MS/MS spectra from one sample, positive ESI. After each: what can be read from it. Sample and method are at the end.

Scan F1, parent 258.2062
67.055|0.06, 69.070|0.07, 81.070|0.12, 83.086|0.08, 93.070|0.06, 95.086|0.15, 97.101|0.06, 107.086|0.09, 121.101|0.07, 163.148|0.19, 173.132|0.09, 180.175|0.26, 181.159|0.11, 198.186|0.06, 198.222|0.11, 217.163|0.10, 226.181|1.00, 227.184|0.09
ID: C14H28NO3+; most likely C14H27NO3 as [M+H]+. No structure assigned. Likely class: Fatty Acyls. Retention 3.6 min.
Chance of each structure for C14H27NO3 [M+H]+: COC(=O)CCCCCCCCCCCC(N)=O (in silico), p=0.09; 14-amino-14-oxotetradecanoic acid, NC(=O)CCCCCCCCCCCCC(=O)O (in silico), p=0.03; not listed, p=0.88
Peak assignments: 67.055: C5H7+; 69.070: C5H9+; 81.070: C6H9+; 83.086: C6H11+; 93.070: C7H9+; 95.086: C7H11+; 97.101: C7H13+; 107.086: C8H11+; 121.101: C9H13+; 163.148: C12H19+; 173.132: C13H17+; 180.175: C12H22N+; 181.159: C12H21O+; 198.186: C12H24NO+; 226.181: C13H24NO2+

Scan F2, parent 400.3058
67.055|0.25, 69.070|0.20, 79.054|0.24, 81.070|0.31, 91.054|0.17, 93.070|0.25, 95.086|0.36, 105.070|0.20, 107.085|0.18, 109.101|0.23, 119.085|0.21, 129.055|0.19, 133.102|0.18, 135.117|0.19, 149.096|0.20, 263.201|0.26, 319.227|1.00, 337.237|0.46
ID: C22H42NO5+; most likely C22H38O5 as [M+NH4]+. No structure assigned. Retention 3.6 min.
Peak assignments: 67.055: C5H7+; 69.070: C5H9+; 79.054: C6H7+; 81.070: C6H9+; 91.054: C7H7+; 93.070: C7H9+; 95.086: C7H11+; 105.070: C8H9+; 107.085: C8H11+; 109.101: C8H13+; 119.085: C9H11+; 129.055: C6H9O3+; 133.102: C10H13+; 135.117: C10H15+; 149.096: C10H13O+; 319.227: C20H31O3+; 337.237: C20H33O4+

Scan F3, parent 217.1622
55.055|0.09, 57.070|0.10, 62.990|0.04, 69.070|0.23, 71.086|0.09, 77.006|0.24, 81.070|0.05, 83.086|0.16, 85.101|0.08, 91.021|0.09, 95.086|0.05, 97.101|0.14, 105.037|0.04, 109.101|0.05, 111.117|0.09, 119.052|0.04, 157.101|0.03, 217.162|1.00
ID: C12H25OS+; most likely C12H24OS as [M+H]+. No structure assigned. Retention 3.6 min.
Chance of each structure for C12H24OS [M+H]+: CCCCCCCCCCCC=S=O (in silico), p=0.10; not listed, p=0.90
Peak assignments: 55.055: C4H7+; 57.070: C4H9+; 62.990: CH3OS+; 69.070: C5H9+; 71.086: C5H11+; 77.006: C2H5OS+; 81.070: C6H9+; 83.086: C6H11+; 85.101: C6H13+; 91.021: C3H7OS+; 95.086: C7H11+; 97.101: C7H13+; 105.037: C4H9OS+; 109.101: C8H13+; 111.117: C8H15+; 119.052: C5H11OS+; 217.162: C12H25OS+ precursor

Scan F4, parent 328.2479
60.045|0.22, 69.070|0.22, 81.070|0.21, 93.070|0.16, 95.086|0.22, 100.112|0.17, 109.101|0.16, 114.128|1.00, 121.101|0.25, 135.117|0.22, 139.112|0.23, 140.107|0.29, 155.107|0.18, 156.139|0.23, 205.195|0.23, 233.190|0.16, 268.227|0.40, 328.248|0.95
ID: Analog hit: 8-hydroxy-8-(3-octyloxiran-2-yl)octanoic acid | CCCCCCCCC1OC1C(O)CCCCCCC(=O)O | [M+CH3CN+H]+ | delta -28.0313 | -C2H4. (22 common, 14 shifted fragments) Ion C18H34NO4+, neutral C16H30O4. Suggests C2H4 fewer (chain two carbons shorter). Treat the relationship as a lead only. Retention 3.6 min.
Peak assignments: 60.045: C2H6NO+; 69.070: C5H9+; 81.070: C6H9+; 93.070: C7H9+; 95.086: C7H11+; 109.101: C8H13+; 114.128: C7H16N+; 121.101: C9H13+; 135.117: C10H15+; 139.112: C9H15O+; 140.107: C8H14NO+; 155.107: C9H15O2+; 156.139: C9H18NO+; 205.195: C15H25+; 233.190: C16H25O+; 268.227: C16H30NO2+; 328.248: C18H34NO4+ precursor

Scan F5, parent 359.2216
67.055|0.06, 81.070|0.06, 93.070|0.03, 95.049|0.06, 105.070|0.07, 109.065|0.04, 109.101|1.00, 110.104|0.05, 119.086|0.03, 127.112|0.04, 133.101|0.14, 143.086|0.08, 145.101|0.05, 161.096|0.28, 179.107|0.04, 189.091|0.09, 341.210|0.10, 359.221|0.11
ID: The ion is C22H31O4+. Retention 3.6 min.
Peak assignments: 67.055: C5H7+; 81.070: C6H9+; 95.049: C6H7O+; 105.070: C8H9+; 109.101: C8H13+; 127.112: C8H15O+; 133.101: C10H13+; 143.086: C11H11+; 145.101: C11H13+; 161.096: C11H13O+; 179.107: C11H15O2+; 189.091: C12H13O2+; 341.210: C22H29O3+; 359.221: C22H31O4+ precursor

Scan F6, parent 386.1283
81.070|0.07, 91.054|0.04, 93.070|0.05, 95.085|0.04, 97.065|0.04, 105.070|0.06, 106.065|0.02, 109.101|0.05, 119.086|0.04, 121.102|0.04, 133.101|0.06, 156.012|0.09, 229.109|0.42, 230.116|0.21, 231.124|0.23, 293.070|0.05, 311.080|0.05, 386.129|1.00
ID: C18H20N5O3S+; most likely C18H19N5O3S as [M+H]+. No structure assigned. Retention 3.6 min.
Peak assignments: 81.070: C6H9+; 91.054: C7H7+; 93.070: C7H9+; 95.085: C7H11+; 97.065: C6H9O+; 105.070: C8H9+; 106.065: C7H8N+; 109.101: C8H13+; 119.086: C9H11+; 121.102: C9H13+; 133.101: C10H13+; 156.012: C6H6NO2S+; 229.109: C12H13N4O+; 230.116: C12H14N4O+•; 231.124: C12H15N4O+; 293.070: C12H13N4O3S+; 386.129: C18H20N5O3S+ precursor

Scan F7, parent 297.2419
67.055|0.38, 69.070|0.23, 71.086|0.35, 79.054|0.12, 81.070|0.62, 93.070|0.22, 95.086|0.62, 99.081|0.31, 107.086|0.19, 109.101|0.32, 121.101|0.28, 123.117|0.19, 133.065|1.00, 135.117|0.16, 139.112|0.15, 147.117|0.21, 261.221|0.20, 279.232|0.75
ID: The ion is C18H33O3+. Retention 3.6 min.
Peak assignments: 67.055: C5H7+; 69.070: C5H9+; 71.086: C5H11+; 79.054: C6H7+; 81.070: C6H9+; 93.070: C7H9+; 95.086: C7H11+; 99.081: C6H11O+; 107.086: C8H11+; 109.101: C8H13+; 121.101: C9H13+; 123.117: C9H15+; 133.065: C9H9O+; 135.117: C10H15+; 139.112: C9H15O+; 147.117: C11H15+; 261.221: C18H29O+; 279.232: C18H31O2+

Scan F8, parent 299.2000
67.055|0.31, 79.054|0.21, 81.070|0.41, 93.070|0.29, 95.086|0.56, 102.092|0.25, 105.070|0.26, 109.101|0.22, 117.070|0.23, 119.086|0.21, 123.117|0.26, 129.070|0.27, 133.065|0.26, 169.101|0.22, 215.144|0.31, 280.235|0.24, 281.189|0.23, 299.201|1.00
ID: The ion is C20H27O2+. Retention 3.6 min.
Peak assignments: 67.055: C5H7+; 79.054: C6H7+; 81.070: C6H9+; 93.070: C7H9+; 95.086: C7H11+; 105.070: C8H9+; 109.101: C8H13+; 117.070: C9H9+; 119.086: C9H11+; 123.117: C9H15+; 129.070: C10H9+; 133.065: C9H9O+; 169.101: C13H13+; 215.144: C15H19O+; 281.189: C20H25O+; 299.201: C20H27O2+ precursor

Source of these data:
Source given for the study: environmental samples
Acquired on: Q Exactive
Preparation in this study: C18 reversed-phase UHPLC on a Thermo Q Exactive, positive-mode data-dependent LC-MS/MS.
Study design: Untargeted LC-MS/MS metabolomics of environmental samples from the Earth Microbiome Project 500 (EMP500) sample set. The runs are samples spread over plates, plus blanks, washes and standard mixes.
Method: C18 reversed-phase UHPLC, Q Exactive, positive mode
Project: EMP 500 Metabolomics
Tags: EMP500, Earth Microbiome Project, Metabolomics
